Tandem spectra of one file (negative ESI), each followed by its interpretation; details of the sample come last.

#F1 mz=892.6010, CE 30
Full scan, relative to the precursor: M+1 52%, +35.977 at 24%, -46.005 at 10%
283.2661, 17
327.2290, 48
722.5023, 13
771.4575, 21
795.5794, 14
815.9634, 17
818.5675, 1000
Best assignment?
Ion formula C50H87NO10P-; adduct and structure open. Class: Glycerophospholipids. Estimated probability 0.91. Observed at 137 s.

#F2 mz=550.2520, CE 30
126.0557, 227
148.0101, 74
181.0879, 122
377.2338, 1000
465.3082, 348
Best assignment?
Not annotated. Observed at 127 s.

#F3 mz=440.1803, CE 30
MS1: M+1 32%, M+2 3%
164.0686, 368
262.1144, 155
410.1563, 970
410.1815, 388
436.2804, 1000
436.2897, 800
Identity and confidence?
Unassigned. Observed at 172 s.

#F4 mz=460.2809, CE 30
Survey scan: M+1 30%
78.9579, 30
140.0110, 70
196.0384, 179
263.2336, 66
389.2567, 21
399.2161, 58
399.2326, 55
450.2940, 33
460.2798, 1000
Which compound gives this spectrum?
Main product ions: 196.0384 C5H11NO5P-, 140.0110 C2H7NO4P-. Ion formula C23H43NO6P-; adduct and structure open. Class: Glycerophospholipids. Estimated probability 1.00. Observed at 182 s.

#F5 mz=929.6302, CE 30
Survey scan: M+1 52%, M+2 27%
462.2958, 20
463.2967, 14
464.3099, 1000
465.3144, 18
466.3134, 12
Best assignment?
Ion formula C46H95N2O12P2-; adduct and structure open. Class: Glycerophospholipids. This ion alone may not settle the call. Estimated probability 0.95. Observed at 181 s.

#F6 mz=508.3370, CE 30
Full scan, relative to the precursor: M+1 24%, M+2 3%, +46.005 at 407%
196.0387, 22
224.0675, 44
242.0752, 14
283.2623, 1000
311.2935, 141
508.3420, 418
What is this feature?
[M-H]- of LPE 20:0, C25H52NO7P (rule-based lipid annotation). The spectrum gives chain length, not branching or attachment site. Observed at 185 s.

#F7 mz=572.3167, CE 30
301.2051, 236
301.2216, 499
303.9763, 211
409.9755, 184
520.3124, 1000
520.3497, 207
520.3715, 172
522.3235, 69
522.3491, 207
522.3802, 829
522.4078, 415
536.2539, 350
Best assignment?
No confident match or formula. Observed at 172 s.

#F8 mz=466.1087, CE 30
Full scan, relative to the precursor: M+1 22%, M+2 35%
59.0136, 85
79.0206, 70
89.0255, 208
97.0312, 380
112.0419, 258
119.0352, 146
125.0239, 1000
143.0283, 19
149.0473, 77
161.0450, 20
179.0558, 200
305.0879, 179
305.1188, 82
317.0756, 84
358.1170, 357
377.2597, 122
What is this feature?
No annotation. Observed at 149 s.

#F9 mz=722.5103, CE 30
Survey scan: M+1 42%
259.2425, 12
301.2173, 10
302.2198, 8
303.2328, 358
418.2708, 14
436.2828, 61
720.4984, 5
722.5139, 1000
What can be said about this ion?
Peaks explained: 436.2828 C21H43NO6P-, 303.2328 C20H31O2-. Ion formula C41H73NO7P-; adduct and structure open. Class: Glycerophospholipids. Estimated probability 1.00. Observed at 138 s.

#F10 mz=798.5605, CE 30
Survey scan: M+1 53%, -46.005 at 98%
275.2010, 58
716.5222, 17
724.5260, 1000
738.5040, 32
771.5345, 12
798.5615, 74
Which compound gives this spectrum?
Ion formula C42H82NNaO9P-; adduct and structure open. This ion alone may not settle the call. Estimated probability 0.90. Observed at 142 s.

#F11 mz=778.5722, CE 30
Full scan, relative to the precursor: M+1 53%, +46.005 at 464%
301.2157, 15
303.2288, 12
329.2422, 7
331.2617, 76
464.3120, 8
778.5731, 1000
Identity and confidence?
Lipid PE O-40:5 (C45H82NO7P, [M-H]-); chains and positions are not fixed. Estimated probability 0.93. Observed at 137 s.

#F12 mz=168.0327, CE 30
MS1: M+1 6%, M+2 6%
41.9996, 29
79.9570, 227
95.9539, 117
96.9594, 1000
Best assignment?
C4H10NO4S-; most likely C4H11NO4S as [M-H]-. No structure assigned. Estimated probability 1.00. Observed at 146 s.
Possible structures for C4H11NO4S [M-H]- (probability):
- [2-(dimethylamino)ethoxy]sulfonic acid, CN(C)CCOS(=O)(=O)O (18%)
- 2-(ethylamino)ethyl hydrogen sulfate, CCNCCOS(=O)(=O)O (7%)
- (2-amino-2-methylpropyl) hydrogen sulfate, CC(C)(N)COS(=O)(=O)O (3%)
- other (72%)

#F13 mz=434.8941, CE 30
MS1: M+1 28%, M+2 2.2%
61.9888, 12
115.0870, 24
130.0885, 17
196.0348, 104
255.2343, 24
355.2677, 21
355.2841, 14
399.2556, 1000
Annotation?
Unknown. Observed at 184 s.

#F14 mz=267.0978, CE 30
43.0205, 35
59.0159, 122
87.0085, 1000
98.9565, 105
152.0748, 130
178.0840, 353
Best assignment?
C12H15N2O5-; most likely C12H16N2O5 as [M-H]-. No structure assigned. Estimated probability 0.95. Observed at 138 s.
Possible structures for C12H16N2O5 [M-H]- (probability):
- Musk ambrette, COc1c(C(C)(C)C)cc([N+](=O)[O-])c(C)c1[N+](=O)[O-] (49%)
- other (51%)

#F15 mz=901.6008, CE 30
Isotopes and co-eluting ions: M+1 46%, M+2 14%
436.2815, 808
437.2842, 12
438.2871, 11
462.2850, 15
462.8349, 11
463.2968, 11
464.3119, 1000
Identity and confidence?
Ion formula C44H91N2O12P2-; adduct and structure open. Class: Glycerophospholipids. This ion alone may not settle the call. Estimated probability 0.91. Observed at 180 s.

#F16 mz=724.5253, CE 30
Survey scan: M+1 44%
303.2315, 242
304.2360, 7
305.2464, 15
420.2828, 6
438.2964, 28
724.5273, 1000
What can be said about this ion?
C41H75NO7P-; most likely C41H76NO7P as [M-H]-. No structure assigned. Class: Glycerophospholipids. Estimated probability 0.99. Observed at 140 s.

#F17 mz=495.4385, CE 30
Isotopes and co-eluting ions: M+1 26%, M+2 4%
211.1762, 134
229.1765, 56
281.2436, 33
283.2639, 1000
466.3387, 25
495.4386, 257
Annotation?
C31H59O4-; most likely C31H60O4 as [M-H]-. No structure assigned. Class: Fatty Acyls. Estimated probability 0.98. Observed at 149 s.
Possible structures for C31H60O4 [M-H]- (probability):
- 7-octadecanoyloxytridecanoic acid, CCCCCCCCCCCCCCCCCC(=O)OC(CCCCCC)CCCCCC(=O)O (45%)
- 3-octadecanoyloxytridecanoic acid, CCCCCCCCCCCCCCCCCC(=O)OC(CCCCCCCCCC)CC(=O)O (11%)
- other (44%)

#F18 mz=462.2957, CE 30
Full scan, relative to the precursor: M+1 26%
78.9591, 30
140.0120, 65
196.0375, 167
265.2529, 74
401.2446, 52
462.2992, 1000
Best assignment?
Fragment formulas: 265.2529 C18H33O-, 196.0375 C5H11NO5P-. Ion formula C23H45NO6P-; adduct and structure open. Class: Glycerophospholipids. Estimated probability 0.99. Observed at 182 s.

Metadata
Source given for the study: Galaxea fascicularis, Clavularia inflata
Acquired on: ABI Sciex 6600 TripleTOF
Preparation in this study: Frozen holobiont ground, extracted with methanol/acetonitrile/water (2:2:1), dried, reconstituted in acetonitrile/water; HILIC (BEH Amide) LC-MS/MS on TripleTOF 6600, IDA, positive and negative modes.
Material: whole coral holobiont
Time: 72 h
Method: HILIC, negative mode
Treatment: heat stress (33 °C)
Project: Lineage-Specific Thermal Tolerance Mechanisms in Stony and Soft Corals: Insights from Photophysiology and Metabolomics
